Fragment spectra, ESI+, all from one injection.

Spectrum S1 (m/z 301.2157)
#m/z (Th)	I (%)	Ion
67.0546	10.2	C5H7+
79.0546	8.3	C6H7+
91.0542	7.7	C7H7+
105.0700	9.2	C8H9+
117.0698	32.8	C9H9+
129.0697	8.2	C10H9+
131.0858	16.6	C10H11+
133.1013	8.3	C10H13+
147.0810	8.9	C10H11O+
185.1320	12.9	C14H17+
189.1642	13.5	C14H21+
199.1119	13.8	C14H15O+
283.2057	25.7	C20H27O+ loss of H2O
301.2159	100.0	precursor
Annotation: Ion formula C20H29O2+; adduct and structure open. (p = 1.00). RT = 305 s

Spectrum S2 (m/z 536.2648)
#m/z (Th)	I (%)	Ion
70.0654	3.4
72.0812	2.6
84.0446	1.4
86.0965	6.9
120.0808	2.7
129.1025	1.5
148.0039	100.0
393.2402	6.9
411.2509	47.4	C24H36NaO4+
412.2537	5.8
500.2456	2.5
518.2554	8.1	C26H41NNaO6S+ loss of H2O
519.2571	1.3
536.2664	11.6	precursor
Annotation: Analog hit: Taurodeoxycholic acid | CC(CCC(=O)NCCS(=O)(=O)O)C1CCC2C3CCC4CC(O)CCC4(C)C3CC(O)C12C | [M+Na]+ | delta +13.9793 | +O -H2. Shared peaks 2, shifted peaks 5. Ion C26H43NNaO7S+, neutral C26H43NO7S. The scaffold is a hypothesis. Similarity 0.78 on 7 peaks. RT = 232 s

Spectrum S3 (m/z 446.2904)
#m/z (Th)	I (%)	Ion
76.0395	11.6	C2H6NO2+
157.1011	10.5	C12H13+
199.1490	16.0	C15H19+
209.1324	22.9	C16H17+
227.1429	30.2	C16H19O+
235.1484	25.1	C18H19+
253.1592	24.2	C18H21O+
317.2265	37.7	C24H29+
335.2371	100.0	C24H31O+
336.2408	11.4
353.2483	22.8	C24H33O2+ loss of C2H7NO3
410.2700	23.5	C26H36NO3+ loss of 2 H2O
428.2819	24.6
446.2898	16.0	precursor
Annotation: Ion formula C26H40NO5+; adduct and structure open. Likely class: Steroids and steroid derivatives. (p = 0.99). RT = 251 s

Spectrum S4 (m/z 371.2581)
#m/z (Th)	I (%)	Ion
81.0701	7.1	C6H9+
101.0602	6.5
147.1168	7.5	C11H15+
157.1015	15.7	C12H13+
159.1167	6.4	C12H15+
183.1178	8.9	C14H15+
197.1331	8.8	C15H17+
199.1485	5.6	C15H19+
211.1481	5.6	C16H19+
239.1778	5.7
335.2368	17.5	C24H31O+ loss of 2 H2O
353.2484	100.0	C24H33O2+ loss of H2O
354.2522	7.5
371.2592	79.5	precursor
Annotation: Level 3: related to the [M+H-H2O]+ ion of 12-Ketolithocholic acid, CC(CCC(=O)O)C1CCC2C3CCC4CC(O)CCC4(C)C3CC(=O)C12C, with -H2 (-2.0157 Da). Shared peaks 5, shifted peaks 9. Ion formula C24H35O3+. The link is tentative. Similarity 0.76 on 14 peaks. RT = 285 s

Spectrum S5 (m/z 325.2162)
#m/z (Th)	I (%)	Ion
67.0547	14.3	C5H7+
91.0543	13.9	C7H7+
93.0701	27.3	C7H9+
117.0701	12.3	C9H9+
119.0855	12.0	C9H11+
129.0703	15.7	C10H9+
131.0859	25.4	C10H11+
155.0859	11.5	C12H11+
169.1012	15.8	C13H13+
173.1326	14.3	C13H17+
183.1162	13.0	C14H15+
211.1488	11.1	C16H19+
265.1950	14.6	C20H25+ loss of C2H4O2
325.2163	100.0	precursor
Annotation: Ion formula C22H29O2+; adduct and structure open. (p = 1.00). RT = 341 s

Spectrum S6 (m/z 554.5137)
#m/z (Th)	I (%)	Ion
57.0703	5.4	C4H9+
60.0449	100.0	C2H6NO+
81.0702	5.2	C6H9+
93.0699	4.8	C7H9+
95.0857	4.7	C7H11+
200.9220	5.5
252.2681	9.1	C17H34N+
264.2684	33.3	C18H34N+
265.2519	9.9	C18H33O+
270.2790	7.3	C17H36NO+
282.2794	75.4	C18H36NO+
300.2912	20.0	C18H38NO2+
320.8848	4.6
554.5109	35.2	precursor
Annotation: Ion formula C34H68NO4+; adduct and structure open. (p = 1.00). RT = 553 s

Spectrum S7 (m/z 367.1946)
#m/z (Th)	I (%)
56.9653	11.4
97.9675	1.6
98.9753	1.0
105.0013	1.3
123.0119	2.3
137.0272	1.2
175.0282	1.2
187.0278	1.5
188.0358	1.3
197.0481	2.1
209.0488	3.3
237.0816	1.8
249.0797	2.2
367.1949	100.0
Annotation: No confident match or formula. RT = 464 s

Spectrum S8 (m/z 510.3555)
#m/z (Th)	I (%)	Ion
57.0704	6.4	C4H9+
62.0604	28.6	C2H8NO+
71.0858	7.4	C5H11+
85.1012	5.5	C6H13+
88.0395	6.8	C3H6NO2+
89.0600	15.3
95.0855	6.4	C7H11+
104.1069	29.9	C5H14NO+
133.0861	16.3
155.0103	15.3	C3H8O5P+
184.0733	15.6	C5H15NO4P+
338.3434	13.7	C22H44NO+
369.3367	100.0	C23H45O3+
370.3409	7.7
Annotation: Ion formula C25H53NO7P+; adduct and structure open. Likely class: Glycerophospholipids. (p = 1.00). RT = 443 s

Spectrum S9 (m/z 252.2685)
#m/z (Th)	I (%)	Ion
55.0547	4.6	C4H7+
56.0500	67.5	C3H6N+
62.9668	2.5
67.0546	27.0	C5H7+
69.0703	3.1	C5H9+
76.0331	3.1
81.0700	14.0	C6H9+
84.9597	3.7
92.1275	3.5
95.0857	21.2	C7H11+
97.1011	3.8	C7H13+
233.8451	3.3
252.2686	100.0	precursor
Annotation: Ion formula C17H34N+; adduct and structure open. (p = 0.99). RT = 348 s

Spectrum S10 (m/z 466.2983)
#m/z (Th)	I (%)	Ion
81.0700	11.0	C6H9+
95.0855	8.7	C7H11+
104.1068	13.5	C5H14NO+
121.1022	7.0	C9H13+
123.1171	7.9	C9H15+
126.0220	100.0	C2H8NO3S+
135.1167	13.1	C10H15+
149.1327	21.5	C11H17+
184.0735	11.8	C9H12O4+•
187.1499	7.7
323.2741	22.4	C24H35+
341.2839	20.6	C24H37O+
435.1784	6.9
466.2980	44.1	precursor
Annotation: [M+H-H2O]+ of C26H45NO5S: Taurolithocholic acid, CC(CCC(=O)NCCS(=O)(=O)O)C1CCC2C3CCC4CC(O)CCC4(C)C3CCC12C, or an isomer much like it. Likely class: Steroids and steroid derivatives. (p = 0.96). RT = 317 s.
Candidates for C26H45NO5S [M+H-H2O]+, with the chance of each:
- Taurolithocholic acid, CC(CCC(=O)NCCS(=O)(=O)O)C1CCC2C3CCC4CC(O)CCC4(C)C3CCC12C (47%)
- CC(CCC(=O)NCCS(=O)(=O)O)C1CCC2C3CCC4CC(O)CCC4(C)C3CC(C)C12 (3%)
- other (50%)

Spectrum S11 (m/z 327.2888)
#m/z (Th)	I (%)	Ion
57.0339	5.6	C3H5O+
57.0704	37.7	C4H9+
67.0546	6.3	C5H7+
69.0701	7.0	C5H9+
71.0858	31.0	C5H11+
81.0701	12.2	C6H9+
83.0858	10.2	C6H11+
85.1013	19.3	C6H13+
93.0698	3.7	C7H9+
95.0856	16.7	C7H11+
97.1013	5.7	C7H13+
109.1012	8.8	C8H13+
123.1171	4.2	C9H15+
327.2895	100.0	precursor
Annotation: Ion formula C20H39O3+; adduct and structure open. Likely class: Glycerolipids. (p = 1.00). RT = 390 s

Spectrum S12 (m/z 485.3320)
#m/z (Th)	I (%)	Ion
84.0446	18.9	C4H6NO+
89.0712	5.8	C3H9N2O+
101.0708	11.2	C4H9N2O+
102.0552	2.3
130.0500	72.7	C5H8NO3+
147.0765	100.0	C5H11N2O3+
183.0776	2.2
184.0607	8.1	C8H10NO4+
200.1034	2.4
201.0872	17.5	C8H13N2O4+
211.2053	2.0
218.1140	31.6	C8H16N3O4+
240.2331	2.4
268.2268	5.9	C16H30NO2+
Annotation: Ion C24H45N4O6+, likely [M+H]+ of C24H44N4O6; structure open. Likely class: Carboxylic acids and derivatives. (p = 0.96). RT = 344 s.
Candidates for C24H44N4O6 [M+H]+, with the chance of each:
- CCCCCCCCCCCCCC(=O)NCC(=O)NC(C)C(=O)NC(CCC(N)=O)C(=O)O (49%)
- other (51%)

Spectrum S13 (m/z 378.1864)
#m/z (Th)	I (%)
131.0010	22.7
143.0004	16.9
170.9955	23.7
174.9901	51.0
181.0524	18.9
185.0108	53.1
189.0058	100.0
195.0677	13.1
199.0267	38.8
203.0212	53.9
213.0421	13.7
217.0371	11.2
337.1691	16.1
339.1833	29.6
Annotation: Unassigned. RT = 501 s

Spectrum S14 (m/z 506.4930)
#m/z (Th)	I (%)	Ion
75.8889	1.7
82.0653	7.2	C5H8N+
95.0854	2.0
238.2531	10.2	C16H32N+
250.2532	100.0	C17H32N+
251.2565	8.7
268.2639	10.7	C17H34NO+
271.7036	1.9
385.8375	1.8
385.8871	2.1
459.0666	1.8
485.4889	1.9
499.0544	2.1
506.4916	2.0	precursor
Annotation: Ion C33H64NO2+, likely [M+H-H2O]+ of C33H65NO3; structure open. Likely class: Sphingolipids. (p = 0.98). RT = 608 s

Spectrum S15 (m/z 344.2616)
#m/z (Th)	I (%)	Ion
55.0548	13.6	C4H7+
67.0545	14.6	C5H7+
69.0702	24.6	C5H9+
76.0218	15.2	C2H6NS+
81.0701	29.3	C6H9+
83.0857	28.3	C6H11+
87.0265	27.5	C4H7S+
95.0856	34.2	C7H11+
97.1013	19.1	C7H13+
109.1012	19.6	C8H13+
240.2688	58.9	C16H34N+
298.2563	29.3	C18H36NS+ loss of CH2O2
327.2351	15.5	C19H35O2S+ loss of NH3
344.2624	100.0	precursor
Annotation: Ion C19H38NO2S+, likely [M+H]+ of C19H37NO2S; structure open. (p = 0.98). RT = 422 s.
Candidates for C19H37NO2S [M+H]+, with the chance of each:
- CCCCCCCCCCCCCCCC1NC(C(=O)O)CS1 (in silico) (21%)
- other (79%)

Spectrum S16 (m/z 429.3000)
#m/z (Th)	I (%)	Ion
69.0703	42.2	C5H9+
85.0288	42.5	C4H5O2+
93.0698	50.0	C7H9+
95.0854	51.0	C7H11+
109.1011	41.2	C8H13+
116.9452	45.0
119.0855	49.8	C9H11+
133.1009	61.5	C10H13+
147.1168	50.4	C11H15+
159.1170	100.0	C12H15+
185.1329	54.6	C14H17+
187.1483	48.4	C14H19+
260.0856	46.6
411.2894	70.8	C27H39O3+ loss of H2O
Annotation: Ion formula C27H41O4+; adduct and structure open. (p = 0.99). RT = 292 s

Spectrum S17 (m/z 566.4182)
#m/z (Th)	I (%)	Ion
86.0966	15.6	C5H12N+
104.1071	100.0	C5H14NO+
124.9996	5.0	C2H6O4P+
184.0736	98.3	C5H15NO4P+
383.1052	3.6
388.7142	3.6
482.0176	4.3
548.4200	4.2
566.4220	4.2	precursor
Annotation: [M+H]+ of LPC 21:0, C29H60NO7P (rule-based lipid annotation). The spectrum gives chain length, not branching or attachment site. RT = 477 s

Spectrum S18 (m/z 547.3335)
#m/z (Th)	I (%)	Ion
60.0449	100.0	C2H6NO+
106.0500	18.5	C3H8NO3+
129.0657	16.5	C5H9N2O2+
147.0762	22.1	C5H11N2O3+
157.0610	68.8	C6H9N2O3+
175.0716	48.4	C6H11N2O4+
186.0875	13.8	C7H12N3O3+
193.0811	24.0	C6H13N2O5+
244.0929	60.6	C9H14N3O5+
268.2278	21.1	C16H30NO2+
337.2482	20.3	C19H33N2O3+
396.2863	15.1	C21H38N3O4+
493.3028	6.3	C25H41N4O6+ loss of 3 H2O
511.3130	7.3	C25H43N4O7+ loss of 2 H2O
Annotation: Ion C25H47N4O9+, likely [M+H]+ of C25H46N4O9; structure open. Likely class: Polypeptides. (p = 0.97). RT = 331 s.
Candidates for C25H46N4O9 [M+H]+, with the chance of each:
- CCCCCCCCCCCCCC(=O)NCC(=O)NC(CO)C(=O)NC(CO)C(=O)NC(CO)C(=O)O (in silico) (15%)
- other (85%)

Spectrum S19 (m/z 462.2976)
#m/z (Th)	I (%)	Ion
67.0546	18.1	C5H7+
69.0703	11.0	C5H9+
81.0701	24.7	C6H9+
84.0809	9.7	C5H10N+
93.0700	11.7	C7H9+
95.0855	25.2	C7H11+
109.1013	10.5	C8H13+
121.1012	13.5	C9H13+
290.2841	84.6	C20H36N+
308.2945	100.0	C20H38NO+
309.2979	10.9
388.2613	9.5	C20H39NO4P+ loss of C3H6O2
444.2875	44.9	C23H43NO5P+ loss of H2O
462.2982	41.8	precursor
Annotation: Ion formula C23H45NO6P+; adduct and structure open. (p = 0.96). RT = 369 s

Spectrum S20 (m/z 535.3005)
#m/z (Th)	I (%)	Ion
57.0702	11.8	C4H9+
71.0858	11.1	C5H11+
81.0701	3.8
83.0857	3.5
85.1014	4.9	C6H13+
95.0854	4.8	C7H11+
176.9926	50.6	C3H7NaO5P+
195.0030	100.0	C3H9NaO6P+
269.0392	3.3
341.3050	42.0	C21H41O3+
442.7262	2.9
443.2531	9.6	C21H41NaO6P+ loss of C3H8O3
517.2885	3.5
535.3007	43.8	precursor
Annotation: [M+Na]+ of LPG 18:0, C24H49O9P. (p = 0.91). RT = 451 s

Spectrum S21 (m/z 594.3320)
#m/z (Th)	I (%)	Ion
70.0655	22.7	C4H8N+
72.0811	23.4	C4H10N+
84.0445	11.3	C4H6NO+
84.0810	16.5	C5H10N+
86.0966	100.0	C5H12N+
87.0999	2.6
110.0713	7.7	C5H8N3+
120.0811	11.8	C8H10N+
129.1021	13.3
175.0904	9.2	C7H15N2OS+
199.1806	5.7	C11H23N2O+
203.0856	8.7
271.1481	2.7
316.1687	16.1
Annotation: Ion formula C29H48N5O6S+; adduct and structure open. (p = 0.99). RT = 235 s

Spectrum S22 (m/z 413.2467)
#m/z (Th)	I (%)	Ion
60.0448	100.0	C2H6NO+
69.0703	14.1	C5H9+
81.0701	66.1	C6H9+
93.0699	21.7	C7H9+
95.0855	43.1	C7H11+
107.0856	21.8	C8H11+
109.1014	24.2	C8H13+
121.1013	11.9	C9H13+
123.1165	10.5	C9H15+
135.1168	9.5	C10H15+
149.1327	27.4	C11H17+
175.0720	12.5	C6H11N2O4+
191.0477	46.2	C6H11N2O3S+
209.0594	87.2
Annotation: Ion C21H37N2O4S+, likely [M+H]+ of C21H36N2O4S; structure open. (p = 0.94). RT = 308 s.
Candidates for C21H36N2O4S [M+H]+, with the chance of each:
- CC(C)=CCCC(C)=CCCC(C)=CCSCC(NC(=O)C(N)CO)C(=O)O (in silico) (21%)
- other (79%)

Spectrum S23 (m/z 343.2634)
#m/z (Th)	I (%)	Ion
81.0701	22.5	C6H9+
93.0699	20.3	C7H9+
95.0856	18.5	C7H11+
107.0856	17.2	C8H11+
119.0856	20.6	C9H11+
121.1012	22.7	C9H13+
131.0856	21.3	C10H11+
133.1012	21.8	C10H13+
145.1013	20.2	C11H13+
147.1169	19.8	C11H15+
161.1326	19.0	C12H17+
173.1327	16.9	C13H17+
311.2367	22.8	C22H31O+ loss of CH4O
343.2635	100.0	precursor
Annotation: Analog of FA 22:6; mass difference +14.0157, +CH2. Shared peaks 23, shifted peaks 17. Ion C23H35O2+, neutral C23H34O2. Likely change: one more CH2 (methylated form or homolog). The formula is firmer than the structure. RT = 516 s

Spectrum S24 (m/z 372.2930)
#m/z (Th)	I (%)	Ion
55.0548	14.7	C4H7+
57.0704	11.8	C4H9+
69.0703	19.7	C5H9+
76.0219	15.2	C2H6NS+
81.0702	21.4	C6H9+
83.0858	21.5	C6H11+
87.0264	22.4	C4H7S+
95.0857	24.9	C7H11+
97.1013	17.8	C7H13+
109.1013	14.9	C8H13+
268.2998	44.0	C18H38N+
326.2874	22.8	C20H40NS+ loss of CH2O2
355.2666	11.0	C21H39O2S+ loss of NH3
372.2936	100.0	precursor
Annotation: Ion C21H42NO2S+, likely [M+H]+ of C21H41NO2S; structure open. Likely class: Carboxylic acids and derivatives. (p = 0.92). RT = 475 s.
Candidates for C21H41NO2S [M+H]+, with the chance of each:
- CCCCCCCCCCCCCCCCCC1NC(C(=O)O)CS1 (in silico) (20%)
- other (80%)

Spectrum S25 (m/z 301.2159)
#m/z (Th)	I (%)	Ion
81.0699	6.1	C6H9+
117.0698	6.8	C9H9+
131.0859	19.3	C10H11+
145.1016	6.4	C11H13+
157.1010	18.7	C12H13+
171.1170	9.3	C13H15+
185.0959	6.3	C13H13O+
185.1320	6.7	C14H17+
187.1129	6.2
199.1120	10.2	C14H15O+
241.1953	23.2	C18H25+ loss of C2H4O2
265.1951	7.7	C20H25+ loss of 2 H2O
283.2056	9.0	C20H27O+ loss of H2O
301.2160	100.0	precursor
Annotation: Ion formula C20H29O2+; adduct and structure open. (p = 1.00). RT = 265 s

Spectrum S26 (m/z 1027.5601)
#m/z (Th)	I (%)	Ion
70.0654	18.3	C4H8N+
86.0966	23.3	C5H12N+
120.0810	7.0	C8H10N+
126.0221	41.9	C2H8NO3S+
227.1426	26.0	C16H19O+
235.1484	18.9
253.1588	18.2
317.2262	37.3
335.2370	100.0
336.2402	17.0
353.2487	28.6
460.2520	38.7	C26H38NO4S+
478.2621	57.7
496.2742	58.2
Annotation: Ion formula C52H87N2O14S2+; adduct and structure open. Likely class: Steroids and steroid derivatives. (p = 0.97). RT = 232 s

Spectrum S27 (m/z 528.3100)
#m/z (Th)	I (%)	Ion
67.0546	25.7	C5H7+
79.0544	19.6	C6H7+
81.0701	25.7	C6H9+
91.0542	20.7	C7H7+
93.0698	22.3	C7H9+
95.0856	25.7	C7H11+
104.1071	36.3	C5H14NO+
105.0700	14.0	C8H9+
107.0856	16.4	C8H11+
109.1014	10.6	C8H13+
119.0860	15.5	C9H11+
131.0853	9.4	C10H11+
387.2897	100.0	C25H39O3+
388.2933	11.5
Annotation: Ion formula C27H47NO7P+; adduct and structure open. Likely class: Glycerophospholipids. (p = 0.99). RT = 365 s

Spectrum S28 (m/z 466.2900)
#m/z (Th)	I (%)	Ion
62.0605	31.5	C2H8NO+
69.0703	16.4	C5H9+
81.0701	11.8	C6H9+
83.0855	11.4	C6H11+
95.0855	8.3	C7H11+
97.1011	8.7	C7H13+
98.9842	8.1	H4O4P+
121.1014	4.4	C9H13+
155.0107	25.4	C3H8O5P+
294.2787	9.0	C19H36NO+
311.2584	22.0	C19H35O3+
312.2608	9.1
325.2738	100.0	C20H37O3+
326.2776	10.5
Annotation: [M+H]+ of LPE 17:1, C22H44NO7P. (p = 0.94). RT = 364 s

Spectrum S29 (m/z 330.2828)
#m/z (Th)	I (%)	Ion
52.0265	1.5
71.0860	1.9
75.0266	100.0	C3H7S+
92.0532	15.5	C3H10NS+
102.0056	1.9
104.9995	1.8
258.0760	2.1
266.7735	2.0
282.2796	21.0	C18H36NO+ loss of CH4S
Annotation: Ion C19H40NOS+, likely [M+H]+ of C19H39NOS; structure open. (p = 0.96). RT = 500 s

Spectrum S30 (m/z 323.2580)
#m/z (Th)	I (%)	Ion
69.0702	9.3	C5H9+
81.0700	6.0	C6H9+
83.0856	5.7	C6H11+
95.0858	9.7	C7H11+
107.0855	9.8	C8H11+
109.1009	6.0	C8H13+
121.1014	10.3	C9H13+
123.0804	5.7	C8H11O+
135.1169	9.0	C10H15+
147.1170	4.2	C11H15+
151.1122	13.8	C10H15O+
179.1438	4.9	C12H19O+
305.2482	20.9	C20H33O2+ loss of H2O
323.2579	100.0	precursor
Annotation: Level 3: related to FA 20:4, with +H2O (+18.0106 Da). 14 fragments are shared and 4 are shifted. That gives C20H35O3+. The link is tentative. RT = 479 s

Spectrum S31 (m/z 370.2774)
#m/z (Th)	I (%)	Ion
55.0547	15.2	C4H7+
58.9954	11.7	C2H3S+
67.0546	27.2	C5H7+
69.0702	20.9	C5H9+
76.0218	16.2	C2H6NS+
81.0701	31.2	C6H9+
83.0858	14.1	C6H11+
87.0263	16.7	C4H7S+
95.0856	34.2	C7H11+
97.1012	12.7	C7H13+
109.1014	18.9	C8H13+
266.2839	31.0	C18H36N+
324.2710	13.4	C20H38NS+ loss of CH2O2
370.2774	100.0	precursor
Annotation: Tentative composition C21H40NO2S+. (p = 0.66). RT = 435 s.
Candidates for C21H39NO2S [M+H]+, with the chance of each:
- CCCCCCCCC=CCCCCCCCC1NC(C(=O)O)CS1 (in silico) (16%)
- other (84%)

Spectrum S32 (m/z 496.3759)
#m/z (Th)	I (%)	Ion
57.0340	11.6	C3H5O+
57.0704	23.4	C4H9+
62.0605	100.0	C2H8NO+
71.0859	23.0	C5H11+
75.0444	55.3	C3H7O2+
85.1014	15.5	C6H13+
98.9843	27.0	H4O4P+
104.1071	18.8	C5H14NO+
155.0105	15.6	C3H8O5P+
173.0212	7.8	C3H10O6P+
184.0736	21.7	C5H15NO4P+
323.3504	29.9
341.3611	12.1
453.3342	11.6	C23H50O6P+ loss of C2H5N
Annotation: Ion formula C25H55NO6P+; adduct and structure open. Likely class: Glycerophospholipids. (p = 1.00). RT = 461 s

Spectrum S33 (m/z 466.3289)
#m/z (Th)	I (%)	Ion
58.0656	2.6
69.0702	2.7
83.0856	2.7
84.0809	12.0	C5H10N+
97.1012	2.3
142.0266	2.3
155.0105	7.0	C3H8O5P+
294.3153	100.0	C20H40N+
295.3186	8.3
312.3259	44.3	C20H42NO+
313.3297	3.6
392.2929	4.8	C20H43NO4P+ loss of C3H6O2
448.3188	15.7	C23H47NO5P+ loss of H2O
466.3297	15.1	precursor
Annotation: Ion formula C23H49NO6P+; adduct and structure open. Likely class: Glycerophospholipids. (p = 1.00). RT = 421 s

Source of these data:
Sample origin: Mus musculus
Acquired on: Q Exactive
Study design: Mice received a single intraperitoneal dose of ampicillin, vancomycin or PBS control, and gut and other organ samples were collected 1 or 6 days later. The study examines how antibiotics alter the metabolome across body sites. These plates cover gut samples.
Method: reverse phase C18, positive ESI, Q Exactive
Extract: methanol-water (1:1)
Title: ABX 3D Mouse Plates 1-16
